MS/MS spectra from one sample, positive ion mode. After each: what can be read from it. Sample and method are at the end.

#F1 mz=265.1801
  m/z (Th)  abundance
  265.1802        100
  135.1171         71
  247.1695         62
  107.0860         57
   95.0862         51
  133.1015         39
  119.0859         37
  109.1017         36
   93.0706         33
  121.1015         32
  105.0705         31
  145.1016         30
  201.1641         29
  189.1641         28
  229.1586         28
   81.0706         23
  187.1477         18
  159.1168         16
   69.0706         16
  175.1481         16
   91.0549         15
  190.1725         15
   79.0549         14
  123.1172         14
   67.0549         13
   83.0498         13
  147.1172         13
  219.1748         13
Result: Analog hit: 5-hydroxyculmorin | CC1(C)C(O)CCC2(C)C3C(O)CC2(C)C(O)C31 | [M+H-H2O]+ | delta +27.9949 | +CO. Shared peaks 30, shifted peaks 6. Ion formula C16H25O3+. Treat the relationship as a lead only. Collision energy 27.5.
Annotated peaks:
265.1802: C16H25O3+ (precursor)
247.1695: C16H23O2+ (H2O lost)
229.1586: C16H21O+ (2 H2O lost)
219.1748: C15H23O+ (CH2O2 lost)
201.1641: C15H21+ (CH2O2 + H2O lost)
175.1481: C13H19+ (C3H6O3 lost)
159.1168: C12H15+
147.1172: C11H15+
145.1016: C11H13+
135.1171: C10H15+
133.1015: C10H13+
123.1172: C9H15+
121.1015: C9H13+
119.0859: C9H11+
109.1017: C8H13+
107.0860: C8H11+
105.0705: C8H9+
95.0862: C7H11+
93.0706: C7H9+
91.0549: C7H7+
81.0706: C6H9+
79.0549: C6H7+
69.0706: C5H9+
67.0549: C5H7+

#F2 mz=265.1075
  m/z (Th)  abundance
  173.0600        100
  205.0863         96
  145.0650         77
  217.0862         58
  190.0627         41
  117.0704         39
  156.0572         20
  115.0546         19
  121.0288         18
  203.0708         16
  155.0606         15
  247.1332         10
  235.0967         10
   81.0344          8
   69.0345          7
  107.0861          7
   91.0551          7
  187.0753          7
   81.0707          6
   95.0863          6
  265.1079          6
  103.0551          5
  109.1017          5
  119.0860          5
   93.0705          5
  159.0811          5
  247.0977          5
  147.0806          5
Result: Ion formula C14H17O5+; adduct and structure open. Estimated probability 1.00. Collision energy 27.5.
Annotated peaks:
265.1079: C14H17O5+ (precursor)
247.0977: C14H15O4+ (H2O lost)
235.0967: C13H15O4+ (CH2O lost)
217.0862: C13H13O3+ (CH4O2 lost)
205.0863: C12H13O3+ (C2H4O2 lost)
203.0708: C12H11O3+ (C2H6O2 lost)
190.0627: C11H10O3+•
187.0753: C12H11O2+ (C2H6O3 lost)
173.0600: C11H9O2+ (C3H8O3 lost)
159.0811: C11H11O+
156.0572: C11H8O+•
147.0806: C10H11O+
145.0650: C10H9O+
121.0288: C7H5O2+
119.0860: C9H11+
117.0704: C9H9+
115.0546: C9H7+
109.1017: C8H13+
107.0861: C8H11+
103.0551: C8H7+
95.0863: C7H11+
93.0705: C7H9+
91.0551: C7H7+
81.0707: C6H9+
81.0344: C5H5O+
69.0345: C4H5O+

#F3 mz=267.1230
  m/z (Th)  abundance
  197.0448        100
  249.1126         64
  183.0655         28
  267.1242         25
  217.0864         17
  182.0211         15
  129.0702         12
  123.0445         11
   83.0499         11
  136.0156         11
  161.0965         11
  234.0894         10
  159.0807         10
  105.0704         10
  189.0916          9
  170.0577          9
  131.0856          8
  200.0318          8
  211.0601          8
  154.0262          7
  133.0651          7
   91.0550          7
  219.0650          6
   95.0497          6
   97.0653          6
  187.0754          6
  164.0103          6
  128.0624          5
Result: Ion formula C14H19O5+; adduct and structure open. Estimated probability 0.99. Collision energy 27.5.
Annotated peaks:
267.1242: C14H19O5+ (precursor)
249.1126: C14H17O4+ (H2O lost)
234.0894: C13H14O4+•
219.0650: C12H11O4+ (C2H8O lost)
217.0864: C13H13O3+ (CH6O2 lost)
211.0601: C10H11O5+ (C4H8 lost)
197.0448: C9H9O5+ (C5H10 lost)
189.0916: C12H13O2+ (C2H6O3 lost)
187.0754: C12H11O2+ (C2H8O3 lost)
183.0655: C9H11O4+ (C5H8O lost)
182.0211: C8H6O5+•
161.0965: C11H13O+
159.0807: C11H11O+
136.0156: C7H4O3+•
133.0651: C9H9O+
131.0856: C10H11+
129.0702: C10H9+
123.0445: C7H7O2+
105.0704: C8H9+
97.0653: C6H9O+
95.0497: C6H7O+
91.0550: C7H7+
83.0499: C5H7O+

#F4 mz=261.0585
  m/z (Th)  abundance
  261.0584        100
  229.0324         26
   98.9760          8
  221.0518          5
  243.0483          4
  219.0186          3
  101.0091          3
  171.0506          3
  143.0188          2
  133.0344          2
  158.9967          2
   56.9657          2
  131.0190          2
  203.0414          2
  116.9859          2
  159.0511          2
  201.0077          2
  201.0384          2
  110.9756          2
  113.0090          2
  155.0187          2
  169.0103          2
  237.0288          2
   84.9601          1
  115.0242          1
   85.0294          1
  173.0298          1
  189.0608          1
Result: Ion C8H14NaO8+, likely [M+Na]+ of C8H14O8; structure open. Estimated probability 0.96. Collision energy 27.5.
Annotated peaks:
261.0584: C8H14NaO8+ (precursor)
243.0483: C8H12NaO7+ (H2O lost)
229.0324: C7H10NaO7+ (CH4O lost)
201.0384: C6H10NaO6+ (C2H4O2 lost)
173.0298: C3H9O8+ (C5H5Na lost)
171.0506: C4H11O7+ (C4H3NaO lost)
169.0103: C5H6NaO5+ (C3H8O3 lost)
155.0187: C3H7O7+
143.0188: C2H7O7+
113.0090: CH5O6+
85.0294: C4H5O2+

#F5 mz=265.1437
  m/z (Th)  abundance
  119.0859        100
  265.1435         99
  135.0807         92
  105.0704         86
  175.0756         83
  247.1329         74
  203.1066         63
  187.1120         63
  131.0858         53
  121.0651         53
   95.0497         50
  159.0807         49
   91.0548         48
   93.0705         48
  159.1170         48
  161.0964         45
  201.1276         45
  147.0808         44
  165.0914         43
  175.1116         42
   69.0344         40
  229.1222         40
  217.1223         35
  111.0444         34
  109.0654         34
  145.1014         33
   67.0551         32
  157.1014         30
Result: Ion formula C15H21O4+; adduct and structure open. Estimated probability 1.00. Collision energy 27.5.
Annotated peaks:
265.1435: C15H21O4+ (precursor)
247.1329: C15H19O3+ (H2O lost)
229.1222: C15H17O2+ (2 H2O lost)
217.1223: C14H17O2+ (CH4O2 lost)
203.1066: C13H15O2+ (C2H6O2 lost)
201.1276: C14H17O+ (CH2O2 + H2O lost)
187.1120: C13H15O+ (C2H6O3 lost)
175.1116: C12H15O+ (C3H6O3 lost)
175.0756: C11H11O2+ (C4H10O2 lost)
165.0914: C10H13O2+
161.0964: C11H13O+
159.1170: C12H15+
159.0807: C11H11O+
157.1014: C12H13+
147.0808: C10H11O+
145.1014: C11H13+
135.0807: C9H11O+
131.0858: C10H11+
121.0651: C8H9O+
119.0859: C9H11+
111.0444: C6H7O2+
109.0654: C7H9O+
105.0704: C8H9+
95.0497: C6H7O+
93.0705: C7H9+
91.0548: C7H7+
69.0344: C4H5O+
67.0551: C5H7+

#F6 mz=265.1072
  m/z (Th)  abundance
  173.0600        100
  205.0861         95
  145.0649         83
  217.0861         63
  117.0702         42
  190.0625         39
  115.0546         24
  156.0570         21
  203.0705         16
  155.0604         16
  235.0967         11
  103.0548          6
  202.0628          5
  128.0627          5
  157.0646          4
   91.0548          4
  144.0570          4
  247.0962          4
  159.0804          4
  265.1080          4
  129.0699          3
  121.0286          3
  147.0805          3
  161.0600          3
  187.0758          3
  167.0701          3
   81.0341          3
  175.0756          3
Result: Ion formula C14H17O5+; adduct and structure open. Estimated probability 1.00. Collision energy 27.5.
Annotated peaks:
265.1080: C14H17O5+ (precursor)
235.0967: C13H15O4+ (CH2O lost)
217.0861: C13H13O3+ (CH4O2 lost)
205.0861: C12H13O3+ (C2H4O2 lost)
203.0705: C12H11O3+ (C2H6O2 lost)
190.0625: C11H10O3+•
173.0600: C11H9O2+ (C3H8O3 lost)
156.0570: C11H8O+•
145.0649: C10H9O+
117.0702: C9H9+
115.0546: C9H7+
103.0548: C8H7+

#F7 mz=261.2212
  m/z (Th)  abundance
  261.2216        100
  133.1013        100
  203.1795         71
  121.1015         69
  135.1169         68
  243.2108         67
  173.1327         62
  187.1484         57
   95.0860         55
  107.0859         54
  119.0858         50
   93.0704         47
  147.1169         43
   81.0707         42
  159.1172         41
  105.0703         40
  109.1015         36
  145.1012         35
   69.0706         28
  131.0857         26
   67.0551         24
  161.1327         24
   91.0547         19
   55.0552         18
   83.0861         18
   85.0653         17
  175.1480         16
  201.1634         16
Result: Ion formula C18H29O+; adduct and structure open. Estimated probability 1.00. Collision energy 27.5.
Annotated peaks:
261.2216: C18H29O+ (precursor)
243.2108: C18H27+ (H2O lost)
203.1795: C15H23+ (C3H6O lost)
201.1634: C15H21+ (C3H8O lost)
187.1484: C14H19+ (C4H10O lost)
175.1480: C13H19+ (C5H10O lost)
173.1327: C13H17+ (C5H12O lost)
161.1327: C12H17+
159.1172: C12H15+
147.1169: C11H15+
145.1012: C11H13+
135.1169: C10H15+
133.1013: C10H13+
131.0857: C10H11+
121.1015: C9H13+
119.0858: C9H11+
109.1015: C8H13+
107.0859: C8H11+
105.0703: C8H9+
95.0860: C7H11+
93.0704: C7H9+
91.0547: C7H7+
85.0653: C5H9O+
83.0861: C6H11+
81.0707: C6H9+
69.0706: C5H9+
67.0551: C5H7+
55.0552: C4H7+

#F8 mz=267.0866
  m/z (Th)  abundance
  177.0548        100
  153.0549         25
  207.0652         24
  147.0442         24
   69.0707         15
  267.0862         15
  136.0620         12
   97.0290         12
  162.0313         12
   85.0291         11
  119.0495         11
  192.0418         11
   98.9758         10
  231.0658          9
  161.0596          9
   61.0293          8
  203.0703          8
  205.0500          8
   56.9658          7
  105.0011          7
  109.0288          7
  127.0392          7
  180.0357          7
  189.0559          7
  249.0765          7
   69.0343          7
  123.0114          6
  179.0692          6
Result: Ion formula C13H15O6+; adduct and structure open. Estimated probability 0.95. Collision energy 27.5.
Annotated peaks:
267.0862: C13H15O6+ (precursor)
249.0765: C13H13O5+ (H2O lost)
231.0658: C13H11O4+ (2 H2O lost)
207.0652: C11H11O4+ (C2H4O2 lost)
205.0500: C11H9O4+ (C2H6O2 lost)
203.0703: C12H11O3+ (CH2O2 + H2O lost)
192.0418: C10H8O4+•
189.0559: C11H9O3+ (C2H6O3 lost)
177.0548: C10H9O3+ (C3H6O3 lost)
162.0313: C9H6O3+•
161.0596: C10H9O2+
153.0549: C8H9O3+
147.0442: C9H7O2+
127.0392: C6H7O3+
119.0495: C8H7O+
109.0288: C6H5O2+
97.0290: C5H5O2+
85.0291: C4H5O2+
69.0707: C5H9+
69.0343: C4H5O+
61.0293: C2H5O2+

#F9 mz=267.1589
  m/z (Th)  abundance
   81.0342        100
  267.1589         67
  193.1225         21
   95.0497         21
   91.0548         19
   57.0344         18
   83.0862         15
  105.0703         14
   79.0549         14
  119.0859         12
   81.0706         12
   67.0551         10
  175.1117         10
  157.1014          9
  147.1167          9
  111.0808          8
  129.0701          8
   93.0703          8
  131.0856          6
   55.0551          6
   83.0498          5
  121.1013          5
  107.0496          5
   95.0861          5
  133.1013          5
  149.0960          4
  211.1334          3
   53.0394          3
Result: Ion formula C15H23O4+; adduct and structure open. Estimated probability 0.99. Collision energy 27.5.
Annotated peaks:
267.1589: C15H23O4+ (precursor)
193.1225: C12H17O2+ (C3H6O2 lost)
175.1117: C12H15O+ (C3H8O3 lost)
157.1014: C12H13+
149.0960: C10H13O+
147.1167: C11H15+
133.1013: C10H13+
131.0856: C10H11+
129.0701: C10H9+
121.1013: C9H13+
119.0859: C9H11+
111.0808: C7H11O+
107.0496: C7H7O+
105.0703: C8H9+
95.0861: C7H11+
95.0497: C6H7O+
93.0703: C7H9+
91.0548: C7H7+
83.0862: C6H11+
83.0498: C5H7O+
81.0706: C6H9+
81.0342: C5H5O+
79.0549: C6H7+
67.0551: C5H7+
57.0344: C3H5O+
55.0551: C4H7+

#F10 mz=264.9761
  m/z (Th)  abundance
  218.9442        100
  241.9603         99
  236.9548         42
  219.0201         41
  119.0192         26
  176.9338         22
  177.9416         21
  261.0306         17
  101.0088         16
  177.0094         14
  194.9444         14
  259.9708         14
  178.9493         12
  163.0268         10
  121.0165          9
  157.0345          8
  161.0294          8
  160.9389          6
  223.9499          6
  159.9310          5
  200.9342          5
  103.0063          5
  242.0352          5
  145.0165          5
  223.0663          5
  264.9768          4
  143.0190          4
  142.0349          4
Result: Unknown. Collision energy 27.5.

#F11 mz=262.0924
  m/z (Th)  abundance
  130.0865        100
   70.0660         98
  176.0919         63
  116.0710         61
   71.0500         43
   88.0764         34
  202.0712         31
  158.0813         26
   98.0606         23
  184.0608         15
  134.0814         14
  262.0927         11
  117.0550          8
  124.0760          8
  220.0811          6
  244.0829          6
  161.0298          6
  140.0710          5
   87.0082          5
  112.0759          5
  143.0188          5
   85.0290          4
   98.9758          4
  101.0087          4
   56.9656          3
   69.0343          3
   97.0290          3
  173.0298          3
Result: Ion C10H16NO7+, likely [M+H]+ of C10H15NO7; structure open. Likely class: Carboxylic acids and derivatives. Estimated probability 0.93. Collision energy 27.5.
Annotated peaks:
262.0927: C10H16NO7+ (precursor)
244.0829: C10H14NO6+ (H2O lost)
220.0811: C8H14NO6+ (C2H2O lost)
202.0712: C8H12NO5+ (C2H4O2 lost)
184.0608: C8H10NO4+ (C2H6O3 lost)
176.0919: C7H14NO4+ (C3H2O3 lost)
158.0813: C7H12NO3+
143.0188: C2H7O7+
140.0710: C7H10NO2+
134.0814: C5H12NO3+
130.0865: C6H12NO2+
124.0760: C7H10NO+
117.0550: C5H9O3+
116.0710: C5H10NO2+
112.0759: C6H10NO+
98.0606: C5H8NO+
88.0764: C4H10NO+
87.0082: C3H3O3+
85.0290: C4H5O2+
71.0500: C4H7O+
70.0660: C4H8N+

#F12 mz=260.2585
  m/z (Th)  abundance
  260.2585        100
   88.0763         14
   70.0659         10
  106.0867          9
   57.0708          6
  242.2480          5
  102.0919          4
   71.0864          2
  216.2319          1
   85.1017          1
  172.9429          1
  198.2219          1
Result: Ion formula C15H34NO2+; adduct and structure open. Likely class: Fatty Acyls. Estimated probability 1.00. Collision energy 27.5.
Annotated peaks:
260.2585: C15H34NO2+ (precursor)
242.2480: C15H32NO+ (H2O lost)
216.2319: C13H30NO+ (C2H4O lost)
85.1017: C6H13+
71.0864: C5H11+
57.0708: C4H9+

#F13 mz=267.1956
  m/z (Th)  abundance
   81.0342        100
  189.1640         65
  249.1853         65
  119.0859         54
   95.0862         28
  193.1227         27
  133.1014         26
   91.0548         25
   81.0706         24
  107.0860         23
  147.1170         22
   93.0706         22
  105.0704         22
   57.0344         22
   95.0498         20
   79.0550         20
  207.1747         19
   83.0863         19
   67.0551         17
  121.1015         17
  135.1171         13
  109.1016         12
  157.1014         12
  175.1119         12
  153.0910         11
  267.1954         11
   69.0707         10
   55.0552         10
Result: Ion formula C16H27O3+; adduct and structure open. Estimated probability 1.00. Collision energy 27.5.
Annotated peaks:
267.1954: C16H27O3+ (precursor)
249.1853: C16H25O2+ (H2O lost)
207.1747: C14H23O+ (C2H4O2 lost)
193.1227: C12H17O2+ (C4H10O lost)
189.1640: C14H21+ (C2H6O3 lost)
153.0910: C9H13O2+
147.1170: C11H15+
135.1171: C10H15+
133.1014: C10H13+
121.1015: C9H13+
119.0859: C9H11+
109.1016: C8H13+
107.0860: C8H11+
105.0704: C8H9+
95.0862: C7H11+
95.0498: C6H7O+
93.0706: C7H9+
91.0548: C7H7+
83.0863: C6H11+
81.0706: C6H9+
81.0342: C5H5O+
79.0550: C6H7+
69.0707: C5H9+
67.0551: C5H7+
57.0344: C3H5O+
55.0552: C4H7+

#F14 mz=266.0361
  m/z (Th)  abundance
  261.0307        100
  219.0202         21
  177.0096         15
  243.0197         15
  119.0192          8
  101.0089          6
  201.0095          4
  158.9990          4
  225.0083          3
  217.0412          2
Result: No confident match or formula. Collision energy 27.5.

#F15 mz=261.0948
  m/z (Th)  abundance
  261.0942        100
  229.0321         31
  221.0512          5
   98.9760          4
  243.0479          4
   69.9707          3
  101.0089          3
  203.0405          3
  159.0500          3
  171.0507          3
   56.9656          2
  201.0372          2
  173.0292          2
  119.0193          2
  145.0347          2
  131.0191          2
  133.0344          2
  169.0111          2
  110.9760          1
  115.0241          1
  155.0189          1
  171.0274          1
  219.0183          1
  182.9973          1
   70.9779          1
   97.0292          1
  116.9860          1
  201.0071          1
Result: Unassigned. Collision energy 27.5.

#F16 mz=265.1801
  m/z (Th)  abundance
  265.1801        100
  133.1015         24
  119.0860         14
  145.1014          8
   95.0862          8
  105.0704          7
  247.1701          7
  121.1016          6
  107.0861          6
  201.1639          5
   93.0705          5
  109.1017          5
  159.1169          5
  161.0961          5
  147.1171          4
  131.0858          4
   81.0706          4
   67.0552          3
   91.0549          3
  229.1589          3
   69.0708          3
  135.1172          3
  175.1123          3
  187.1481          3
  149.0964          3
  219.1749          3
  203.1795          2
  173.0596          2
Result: Ion formula C16H25O3+; adduct and structure open. Estimated probability 1.00. Collision energy 27.5.
Annotated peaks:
265.1801: C16H25O3+ (precursor)
247.1701: C16H23O2+ (H2O lost)
229.1589: C16H21O+ (2 H2O lost)
219.1749: C15H23O+ (CH2O2 lost)
203.1795: C15H23+ (CH2O3 lost)
201.1639: C15H21+ (CH2O2 + H2O lost)
187.1481: C14H19+ (C2H6O3 lost)
175.1123: C12H15O+ (C4H10O2 lost)
161.0961: C11H13O+
159.1169: C12H15+
149.0964: C10H13O+
147.1171: C11H15+
145.1014: C11H13+
135.1172: C10H15+
133.1015: C10H13+
131.0858: C10H11+
121.1016: C9H13+
119.0860: C9H11+
109.1017: C8H13+
107.0861: C8H11+
105.0704: C8H9+
95.0862: C7H11+
93.0705: C7H9+
91.0549: C7H7+
81.0706: C6H9+
69.0708: C5H9+
67.0552: C5H7+

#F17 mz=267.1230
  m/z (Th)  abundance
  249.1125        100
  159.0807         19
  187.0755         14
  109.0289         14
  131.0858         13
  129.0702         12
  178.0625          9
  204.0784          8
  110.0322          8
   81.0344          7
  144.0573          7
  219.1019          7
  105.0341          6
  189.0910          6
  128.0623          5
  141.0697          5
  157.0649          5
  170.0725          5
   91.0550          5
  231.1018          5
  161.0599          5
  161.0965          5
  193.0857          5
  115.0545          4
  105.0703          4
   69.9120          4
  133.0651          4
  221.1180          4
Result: Ion C14H19O5+, likely [M+H]+ of C14H18O5; structure open. Estimated probability 0.91. Collision energy 27.5.
Annotated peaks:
249.1125: C14H17O4+ (H2O lost)
231.1018: C14H15O3+ (2 H2O lost)
219.1019: C13H15O3+ (CH4O2 lost)
193.0857: C11H13O3+ (C3H6O2 lost)
189.0910: C12H13O2+ (C2H6O3 lost)
187.0755: C12H11O2+ (C2H8O3 lost)
161.0965: C11H13O+
161.0599: C10H9O2+
159.0807: C11H11O+
157.0649: C11H9O+
141.0697: C11H9+
131.0858: C10H11+
129.0702: C10H9+
115.0545: C9H7+
109.0289: C6H5O2+
105.0703: C8H9+
105.0341: C7H5O+
91.0550: C7H7+
81.0344: C5H5O+

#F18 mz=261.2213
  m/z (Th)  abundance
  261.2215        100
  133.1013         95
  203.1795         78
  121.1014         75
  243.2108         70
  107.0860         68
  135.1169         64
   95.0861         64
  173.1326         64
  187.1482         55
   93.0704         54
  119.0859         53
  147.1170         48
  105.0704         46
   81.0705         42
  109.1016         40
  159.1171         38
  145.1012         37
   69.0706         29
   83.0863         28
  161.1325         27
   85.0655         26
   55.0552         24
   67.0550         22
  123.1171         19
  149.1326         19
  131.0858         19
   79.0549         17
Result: Ion formula C18H29O+; adduct and structure open. Estimated probability 1.00. Collision energy 27.5.
Annotated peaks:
261.2215: C18H29O+ (precursor)
243.2108: C18H27+ (H2O lost)
203.1795: C15H23+ (C3H6O lost)
187.1482: C14H19+ (C4H10O lost)
173.1326: C13H17+ (C5H12O lost)
161.1325: C12H17+
159.1171: C12H15+
149.1326: C11H17+
147.1170: C11H15+
145.1012: C11H13+
135.1169: C10H15+
133.1013: C10H13+
131.0858: C10H11+
123.1171: C9H15+
121.1014: C9H13+
119.0859: C9H11+
109.1016: C8H13+
107.0860: C8H11+
105.0704: C8H9+
95.0861: C7H11+
93.0704: C7H9+
85.0655: C5H9O+
83.0863: C6H11+
81.0705: C6H9+
79.0549: C6H7+
69.0706: C5H9+
67.0550: C5H7+
55.0552: C4H7+

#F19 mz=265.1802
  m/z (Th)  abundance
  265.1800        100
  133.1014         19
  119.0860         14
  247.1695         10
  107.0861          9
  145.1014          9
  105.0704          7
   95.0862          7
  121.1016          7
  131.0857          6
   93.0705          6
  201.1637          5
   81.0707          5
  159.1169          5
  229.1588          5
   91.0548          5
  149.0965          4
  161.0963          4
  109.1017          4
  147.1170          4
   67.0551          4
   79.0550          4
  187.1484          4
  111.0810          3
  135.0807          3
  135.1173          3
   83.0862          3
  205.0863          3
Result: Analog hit: FA 18:2;O3 | [M+H-2H2O]+ | delta -28.0313 | -C2H4. 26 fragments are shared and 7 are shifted. That gives C16H25O3+. Treat the relationship as a lead only. Collision energy 27.5.
Annotated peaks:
265.1800: C16H25O3+ (precursor)
247.1695: C16H23O2+ (H2O lost)
229.1588: C16H21O+ (2 H2O lost)
201.1637: C15H21+ (CH2O2 + H2O lost)
159.1169: C12H15+
149.0965: C10H13O+
147.1170: C11H15+
145.1014: C11H13+
135.1173: C10H15+
135.0807: C9H11O+
133.1014: C10H13+
131.0857: C10H11+
121.1016: C9H13+
119.0860: C9H11+
109.1017: C8H13+
107.0861: C8H11+
105.0704: C8H9+
95.0862: C7H11+
93.0705: C7H9+
91.0548: C7H7+
83.0862: C6H11+
81.0707: C6H9+
79.0550: C6H7+
67.0551: C5H7+

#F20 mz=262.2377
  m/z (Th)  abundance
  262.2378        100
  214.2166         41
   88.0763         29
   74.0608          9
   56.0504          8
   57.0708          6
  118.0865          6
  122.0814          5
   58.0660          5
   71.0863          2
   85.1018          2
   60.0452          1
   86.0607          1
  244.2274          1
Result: Ion formula C14H32NO3+; adduct and structure open. Estimated probability 0.98. Collision energy 27.5.
Annotated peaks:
262.2378: C14H32NO3+ (precursor)
214.2166: C13H28NO+ (CH4O2 lost)
122.0814: C4H12NO3+
118.0865: C5H12NO2+
88.0763: C4H10NO+
85.1018: C6H13+
74.0608: C3H8NO+
71.0863: C5H11+
58.0660: C3H8N+
57.0708: C4H9+
56.0504: C3H6N+

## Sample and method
Species named by the depositors: Camellia sinensis
Instrument: Q Exactive
Study: Reference metabolome of Camellia sinensis, several tissues, redundant spectra removed
